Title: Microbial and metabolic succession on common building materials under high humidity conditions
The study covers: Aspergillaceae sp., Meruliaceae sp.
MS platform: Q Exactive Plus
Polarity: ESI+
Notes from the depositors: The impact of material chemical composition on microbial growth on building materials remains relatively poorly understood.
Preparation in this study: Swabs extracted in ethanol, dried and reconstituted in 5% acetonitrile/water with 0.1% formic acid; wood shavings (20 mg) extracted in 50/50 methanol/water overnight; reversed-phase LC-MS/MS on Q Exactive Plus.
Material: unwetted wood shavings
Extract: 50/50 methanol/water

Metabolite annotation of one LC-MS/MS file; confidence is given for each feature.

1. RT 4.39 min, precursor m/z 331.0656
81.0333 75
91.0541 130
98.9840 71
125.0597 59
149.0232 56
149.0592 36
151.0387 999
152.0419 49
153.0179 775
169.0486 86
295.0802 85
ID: Formula only (level 4): ion C13H15O10+; adduct uncertain.
Annotated peaks: 81.0333: C5H5O+ | 91.0541: C7H7+ | 125.0597: C7H9O2+ | 149.0232: C8H5O3+ | 151.0387: C8H7O3+ | 153.0179: C7H5O4+ | 169.0486: C8H9O4+

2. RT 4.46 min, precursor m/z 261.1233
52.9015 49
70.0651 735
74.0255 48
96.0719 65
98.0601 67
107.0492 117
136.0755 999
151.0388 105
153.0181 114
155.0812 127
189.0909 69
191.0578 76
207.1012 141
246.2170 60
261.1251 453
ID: The ion is C14H17N2O3+. (p = 1.00).
Annotated peaks: 70.0651: C4H8N+ | 98.0601: C5H8NO+ | 107.0492: C7H7O+ | 136.0755: C8H10NO+ | 151.0388: C8H7O3+ | 155.0812: C7H11N2O2+ | 189.0909: C12H13O2+ | 207.1012: C12H15O3+ | 261.1251: C14H17N2O3+ precursor

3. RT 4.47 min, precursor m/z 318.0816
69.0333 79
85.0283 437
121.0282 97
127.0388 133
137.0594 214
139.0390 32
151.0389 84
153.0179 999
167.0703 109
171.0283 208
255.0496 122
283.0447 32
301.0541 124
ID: Ion formula probably C12H16NO9+. (p = 0.83).
Annotated peaks: 69.0333: C4H5O+ | 85.0283: C4H5O2+ | 121.0282: C7H5O2+ | 127.0388: C6H7O3+ | 137.0594: C8H9O2+ | 151.0389: C8H7O3+ | 153.0179: C7H5O4+ | 167.0703: C9H11O3+ | 171.0283: C7H7O5+ | 255.0496: C11H11O7+ | 301.0541: C12H13O9+

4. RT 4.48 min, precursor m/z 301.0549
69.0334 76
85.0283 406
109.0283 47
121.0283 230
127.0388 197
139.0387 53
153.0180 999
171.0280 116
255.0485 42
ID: Ion formula probably C12H13O9+. (p = 0.60).
Annotated peaks: 69.0334: C4H5O+ | 85.0283: C4H5O2+ | 109.0283: C6H5O2+ | 121.0283: C7H5O2+ | 127.0388: C6H7O3+ | 139.0387: C7H7O3+ | 153.0180: C7H5O4+ | 171.0280: C7H7O5+

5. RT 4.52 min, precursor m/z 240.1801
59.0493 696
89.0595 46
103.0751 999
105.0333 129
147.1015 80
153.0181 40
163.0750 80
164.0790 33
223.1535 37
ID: Tetraglyme, COCCOCCOCCOCCOC; C10H22O5, [M+NH4]+. No standard was run. Likely class: Organooxygen compounds. (p = 0.97).
Structure candidates for C10H22O5 [M+NH4]+, most likely first: Tetraglyme, COCCOCCOCCOCCOC 97% | something else 3%
Annotated peaks: 59.0493: C3H7O+ | 89.0595: C4H9O2+ from *COCCOC | 103.0751: C5H11O2+ from *CCOCCOC | 147.1015: C7H15O3+ from *CCOCCOCCOC

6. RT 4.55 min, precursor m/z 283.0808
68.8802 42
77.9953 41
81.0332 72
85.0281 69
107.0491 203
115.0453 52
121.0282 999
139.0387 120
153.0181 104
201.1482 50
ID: The ion is C13H15O7+. (p = 1.00).
Annotated peaks: 81.0332: C5H5O+ | 85.0281: C4H5O2+ | 107.0491: C7H7O+ | 121.0282: C7H5O2+ | 139.0387: C7H7O3+ | 153.0181: C7H5O4+

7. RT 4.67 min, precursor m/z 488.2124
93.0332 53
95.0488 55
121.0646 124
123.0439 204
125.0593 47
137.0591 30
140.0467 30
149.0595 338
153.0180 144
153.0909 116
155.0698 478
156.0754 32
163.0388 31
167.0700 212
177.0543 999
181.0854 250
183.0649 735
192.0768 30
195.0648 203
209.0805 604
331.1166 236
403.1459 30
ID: C22H34NO11+; most likely C22H30O11 as [M+NH4]+. No structure assigned. (p = 0.95).
Structure candidates for C22H30O11 [M+NH4]+, most likely first: COc1cc(C(O)C(CO)Oc2c(OC)cc(C(O)C(O)CO)cc2OC)cc(OC)c1O (in silico) 16% | something else 84%
Annotated peaks: 93.0332: C6H5O+ | 95.0488: C6H7O+ | 121.0646: C8H9O+ | 123.0439: C7H7O2+ | 125.0593: C7H9O2+ | 149.0595: C9H9O2+ | 153.0180: C7H5O4+ | 153.0909: C9H13O2+ | 155.0698: C8H11O3+ | 167.0700: C9H11O3+ | 177.0543: C10H9O3+ | 181.0854: C10H13O3+ | 183.0649: C9H11O4+ | 195.0648: C10H11O4+ | 209.0805: C11H13O4+

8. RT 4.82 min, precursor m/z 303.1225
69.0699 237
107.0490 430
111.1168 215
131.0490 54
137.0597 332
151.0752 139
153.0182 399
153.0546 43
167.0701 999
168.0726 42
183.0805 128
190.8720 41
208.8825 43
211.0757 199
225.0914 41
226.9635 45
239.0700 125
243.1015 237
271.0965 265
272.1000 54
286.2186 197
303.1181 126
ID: C17H19O5+; most likely C17H18O5 as [M+H]+. No structure assigned. (p = 0.92).
Annotated peaks: 69.0699: C5H9+ | 107.0490: C7H7O+ | 131.0490: C9H7O+ | 137.0597: C8H9O2+ | 151.0752: C9H11O2+ | 153.0182: C7H5O4+ | 153.0546: C8H9O3+ | 167.0701: C9H11O3+ | 183.0805: C13H11O+ | 211.0757: C14H11O2+ | 225.0914: C15H13O2+ | 239.0700: C15H11O3+ | 243.1015: C15H15O3+ | 271.0965: C16H15O4+

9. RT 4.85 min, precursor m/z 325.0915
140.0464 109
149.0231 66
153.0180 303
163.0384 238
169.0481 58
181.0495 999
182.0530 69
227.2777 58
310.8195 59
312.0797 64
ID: Ion formula probably C15H17O8+. (p = 0.78).
Annotated peaks: 140.0464: C7H8O3+• | 149.0231: C8H5O3+ | 153.0180: C7H5O4+ | 163.0384: C9H7O3+ | 181.0495: C9H9O4+

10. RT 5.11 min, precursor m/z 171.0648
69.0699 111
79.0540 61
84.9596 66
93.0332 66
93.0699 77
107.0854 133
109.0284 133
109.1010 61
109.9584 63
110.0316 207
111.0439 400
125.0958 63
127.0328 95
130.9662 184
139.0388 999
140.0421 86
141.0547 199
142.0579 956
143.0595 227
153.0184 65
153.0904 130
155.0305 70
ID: C8H11O4+; most likely C8H10O4 as [M+H]+. No structure assigned. (p = 0.91).
Annotated peaks: 69.0699: C5H9+ | 79.0540: C6H7+ | 93.0332: C6H5O+ | 93.0699: C7H9+ | 109.0284: C6H5O2+ | 111.0439: C6H7O2+ | 139.0388: C7H7O3+ | 141.0547: C7H9O3+

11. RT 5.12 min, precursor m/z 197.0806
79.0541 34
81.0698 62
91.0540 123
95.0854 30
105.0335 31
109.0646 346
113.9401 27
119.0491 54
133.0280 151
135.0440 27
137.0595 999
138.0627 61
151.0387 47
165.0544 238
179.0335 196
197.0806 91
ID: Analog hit: 1-(2-hydroxy-4,6-dimethoxyphenyl)-2-methoxyethan-1-one | COCC(=O)c1c(O)cc(OC)cc1OC | [M+H]+ | delta -30.0106 | -CH2O. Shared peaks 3, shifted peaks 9. Formula C10H12O4, [M+H]+. The link is tentative.
Annotated peaks: 79.0541: C6H7+ | 81.0698: C6H9+ | 91.0540: C7H7+ | 105.0335: C7H5O+ | 109.0646: C7H9O+ | 133.0280: C8H5O2+ | 135.0440: C8H7O2+ | 137.0595: C8H9O2+ | 151.0387: C8H7O3+ | 165.0544: C9H9O3+ | 197.0806: C10H13O4+ precursor

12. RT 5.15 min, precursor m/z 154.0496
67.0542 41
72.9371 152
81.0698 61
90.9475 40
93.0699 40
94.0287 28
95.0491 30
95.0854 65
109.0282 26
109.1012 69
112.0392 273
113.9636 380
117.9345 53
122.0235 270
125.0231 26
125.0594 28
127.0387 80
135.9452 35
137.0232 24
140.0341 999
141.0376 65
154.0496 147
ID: C7H8NO3+; most likely C7H7NO3 as [M+H]+. No structure assigned. (p = 0.99).
Annotated peaks: 67.0542: C5H7+ | 112.0392: C5H6NO2+ | 122.0235: C6H4NO2+ | 127.0387: C6H7O3+ | 140.0341: C6H6NO3+ | 154.0496: C7H8NO3+ precursor

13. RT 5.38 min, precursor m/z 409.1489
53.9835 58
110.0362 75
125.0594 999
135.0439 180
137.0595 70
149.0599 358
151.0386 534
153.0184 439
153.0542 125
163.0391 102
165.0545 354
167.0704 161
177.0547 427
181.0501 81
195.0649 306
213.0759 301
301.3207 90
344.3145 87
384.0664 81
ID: C20H25O9+; most likely C20H24O9 as [M+H]+. No structure assigned. (p = 0.85).
Structure candidates for C20H24O9 [M+H]+, most likely first: COc1cc(C(=O)C(CO)Oc2ccc(C(O)C(O)CO)cc2OC)ccc1O (in silico) 8% | COc1cc(C(O)C(CO)Oc2c(OC)cc(C(=O)CO)cc2OC)ccc1O 3% | something else 89%
Annotated peaks: 125.0594: C7H9O2+ | 135.0439: C8H7O2+ | 137.0595: C8H9O2+ | 149.0599: C9H9O2+ | 151.0386: C8H7O3+ | 153.0184: C7H5O4+ | 153.0542: C8H9O3+ | 163.0391: C9H7O3+ | 165.0545: C9H9O3+ | 167.0704: C9H11O3+ | 177.0547: C10H9O3+ | 181.0501: C9H9O4+ | 195.0649: C10H11O4+ | 213.0759: C10H13O5+

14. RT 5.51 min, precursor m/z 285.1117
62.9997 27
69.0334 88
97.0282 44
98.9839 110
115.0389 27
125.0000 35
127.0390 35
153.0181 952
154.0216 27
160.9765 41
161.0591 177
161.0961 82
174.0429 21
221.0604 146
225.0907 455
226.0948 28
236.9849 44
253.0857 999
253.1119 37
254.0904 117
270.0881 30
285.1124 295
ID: The ion is C17H17O4+. (p = 1.00).
Structure candidates, most likely first: guaiacyl chalcone, COc1cc(C=CC(O)c2ccc(O)c(OC)c2)ccc1O as [M+H-H2O]+ 7% | COC(=O)C(=Cc1ccc(O)c(OC)c1)c1ccccc1 as [M+H]+ (in silico) 4% | something else 89%
Annotated peaks: 69.0334: C4H5O+ | 97.0282: C5H5O2+ | 153.0181: C7H5O4+ | 161.0591: C10H9O2+ | 161.0961: C11H13O+ | 221.0604: C15H9O2+ | 225.0907: C15H13O2+ | 253.0857: C16H13O3+ | 285.1124: C17H17O4+ precursor

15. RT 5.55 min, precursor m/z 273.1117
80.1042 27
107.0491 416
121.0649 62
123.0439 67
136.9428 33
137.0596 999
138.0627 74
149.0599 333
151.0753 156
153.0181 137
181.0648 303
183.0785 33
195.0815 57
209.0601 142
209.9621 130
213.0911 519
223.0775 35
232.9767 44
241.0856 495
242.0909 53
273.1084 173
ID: The ion is C16H17O4+. (p = 1.00).
Annotated peaks: 107.0491: C7H7O+ | 121.0649: C8H9O+ | 123.0439: C7H7O2+ | 137.0596: C8H9O2+ | 149.0599: C9H9O2+ | 151.0753: C9H11O2+ | 153.0181: C7H5O4+ | 181.0648: C13H9O+ | 209.0601: C14H9O2+ | 213.0911: C14H13O2+ | 241.0856: C15H13O3+

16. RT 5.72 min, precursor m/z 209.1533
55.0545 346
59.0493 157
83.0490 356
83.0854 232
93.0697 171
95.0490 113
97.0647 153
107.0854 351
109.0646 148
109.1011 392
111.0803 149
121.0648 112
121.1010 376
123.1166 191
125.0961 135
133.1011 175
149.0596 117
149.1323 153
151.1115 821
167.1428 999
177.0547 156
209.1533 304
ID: The ion is C13H21O2+. (p = 1.00).
Annotated peaks: 55.0545: C4H7+ | 59.0493: C3H7O+ | 83.0490: C5H7O+ | 83.0854: C6H11+ | 93.0697: C7H9+ | 95.0490: C6H7O+ | 97.0647: C6H9O+ | 107.0854: C8H11+ | 109.0646: C7H9O+ | 109.1011: C8H13+ | 111.0803: C7H11O+ | 121.0648: C8H9O+ | 121.1010: C9H13+ | 123.1166: C9H15+ | 125.0961: C8H13O+ | 133.1011: C10H13+ | 149.1323: C11H17+ | 151.1115: C10H15O+ | 167.1428: C11H19O+ | 209.1533: C13H21O2+ precursor

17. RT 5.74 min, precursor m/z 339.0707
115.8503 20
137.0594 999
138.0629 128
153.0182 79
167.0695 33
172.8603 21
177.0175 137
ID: C15H15O9+ fits the precursor and fragments; [M+H]+ of C15H14O9. Structure not assigned.
Annotated peaks: 137.0594: C8H9O2+ | 153.0182: C7H5O4+ | 177.0175: C9H5O4+

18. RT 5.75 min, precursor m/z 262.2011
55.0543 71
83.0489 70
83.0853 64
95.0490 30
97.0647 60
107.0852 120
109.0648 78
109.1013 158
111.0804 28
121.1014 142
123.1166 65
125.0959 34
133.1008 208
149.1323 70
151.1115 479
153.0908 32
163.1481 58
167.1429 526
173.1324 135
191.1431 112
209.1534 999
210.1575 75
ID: C13H28NO4+; most likely C13H24O4 as [M+NH4]+. No structure assigned. (p = 0.97).
Annotated peaks: 55.0543: C4H7+ | 83.0489: C5H7O+ | 83.0853: C6H11+ | 97.0647: C6H9O+ | 107.0852: C8H11+ | 109.0648: C7H9O+ | 109.1013: C8H13+ | 121.1014: C9H13+ | 123.1166: C9H15+ | 133.1008: C10H13+ | 149.1323: C11H17+ | 151.1115: C10H15O+ | 163.1481: C12H19+ | 167.1429: C11H19O+ | 173.1324: C13H17+ | 191.1431: C13H19O+ | 209.1534: C13H21O2+

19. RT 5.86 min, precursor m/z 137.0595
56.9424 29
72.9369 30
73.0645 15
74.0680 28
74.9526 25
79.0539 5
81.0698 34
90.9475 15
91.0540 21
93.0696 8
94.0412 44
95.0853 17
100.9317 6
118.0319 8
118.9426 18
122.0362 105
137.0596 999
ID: The ion is C8H9O2+. (p = 0.98).
Annotated peaks: 79.0539: C6H7+ | 81.0698: C6H9+ | 91.0540: C7H7+ | 93.0696: C7H9+ | 94.0412: C6H6O+• | 122.0362: C7H6O2+• | 137.0596: C8H9O2+ precursor

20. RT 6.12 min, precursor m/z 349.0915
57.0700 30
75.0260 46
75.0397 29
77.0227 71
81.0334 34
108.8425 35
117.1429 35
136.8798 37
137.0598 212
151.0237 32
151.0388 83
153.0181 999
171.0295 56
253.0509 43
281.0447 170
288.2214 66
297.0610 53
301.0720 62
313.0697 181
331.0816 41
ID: Best formula C17H16O8 as [M+H]+; not identified further.
Annotated peaks: 77.0227: C2H5O3+ | 137.0598: C8H9O2+ | 151.0388: C8H7O3+ | 153.0181: C7H5O4+ | 171.0295: C7H7O5+ | 281.0447: C16H9O5+ | 297.0610: C13H13O8+ | 313.0697: C17H13O6+ | 331.0816: C17H15O7+

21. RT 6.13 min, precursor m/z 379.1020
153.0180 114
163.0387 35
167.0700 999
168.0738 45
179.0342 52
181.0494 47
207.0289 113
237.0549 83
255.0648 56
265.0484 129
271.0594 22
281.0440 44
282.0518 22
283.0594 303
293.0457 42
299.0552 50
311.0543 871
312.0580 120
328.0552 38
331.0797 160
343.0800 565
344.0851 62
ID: C18H19O9+; most likely C18H18O9 as [M+H]+. No structure assigned. (p = 0.99).
Annotated peaks: 153.0180: C7H5O4+ | 167.0700: C9H11O3+ | 179.0342: C9H7O4+ | 181.0494: C9H9O4+ | 207.0289: C10H7O5+ | 237.0549: C15H9O3+ | 255.0648: C15H11O4+ | 265.0484: C16H9O4+ | 281.0440: C16H9O5+ | 283.0594: C16H11O5+ | 299.0552: C16H11O6+ | 311.0543: C17H11O6+ | 343.0800: C18H15O7+

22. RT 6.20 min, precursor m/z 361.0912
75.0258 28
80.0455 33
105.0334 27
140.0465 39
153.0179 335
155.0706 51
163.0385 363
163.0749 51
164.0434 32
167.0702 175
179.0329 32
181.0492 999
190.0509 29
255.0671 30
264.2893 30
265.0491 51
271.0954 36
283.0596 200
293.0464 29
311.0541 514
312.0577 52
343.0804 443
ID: The ion is C18H17O8+. (p = 1.00).
Annotated peaks: 153.0179: C7H5O4+ | 155.0706: C8H11O3+ | 163.0385: C9H7O3+ | 163.0749: C10H11O2+ | 167.0702: C9H11O3+ | 181.0492: C9H9O4+ | 265.0491: C16H9O4+ | 283.0596: C16H11O5+ | 311.0541: C17H11O6+ | 343.0804: C18H15O7+

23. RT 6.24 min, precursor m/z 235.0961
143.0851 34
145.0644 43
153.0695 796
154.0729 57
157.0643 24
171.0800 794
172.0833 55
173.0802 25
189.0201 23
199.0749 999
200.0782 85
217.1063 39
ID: C13H15O4+; most likely C13H14O4 as [M+H]+. No structure assigned. (p = 0.96).
Annotated peaks: 145.0644: C10H9O+ | 153.0695: C12H9+ | 171.0800: C12H11O+ | 199.0749: C13H11O2+

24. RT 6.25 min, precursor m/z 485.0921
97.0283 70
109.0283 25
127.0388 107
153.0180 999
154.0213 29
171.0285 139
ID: Neutral formula C20H20O14 ([M+H]+); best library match [3,4,5-trihydroxy-6-(3,4,5-trihydroxybenzoyl)oxyoxan-2-yl]methyl 3,4,5-trihydroxybenzoate, SMILES O=C(OCC1OC(OC(=O)c2cc(O)c(O)c(O)c2)C(O)C(O)C1O)c1cc(O)c(O)c(O)c1. Isomers are not excluded.
Annotated peaks: 97.0283: C5H5O2+ | 109.0283: C6H5O2+ | 127.0388: C6H7O3+ | 153.0180: C7H5O4+ | 171.0285: C7H7O5+

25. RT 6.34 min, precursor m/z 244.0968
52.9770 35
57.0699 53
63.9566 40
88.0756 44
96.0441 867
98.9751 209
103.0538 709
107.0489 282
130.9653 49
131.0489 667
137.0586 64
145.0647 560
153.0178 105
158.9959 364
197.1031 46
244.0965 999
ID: The ion is C14H14NO3+. (p = 0.94).
Structure candidates for C14H14NO3 [M]+, most likely first: 2-(3-hydroxypyridin-1-ium-1-yl)-3-phenylpropanoate, O=C(O)C(Cc1ccccc1)[n+]1cccc(O)c1 30% | something else 70%
Annotated peaks: 57.0699: C4H9+ | 96.0441: C5H6NO+ | 103.0538: C8H7+ | 107.0489: C7H7O+ | 131.0489: C9H7O+ | 137.0586: C8H9O2+ | 145.0647: C10H9O+ | 244.0965: C14H14NO3+ precursor
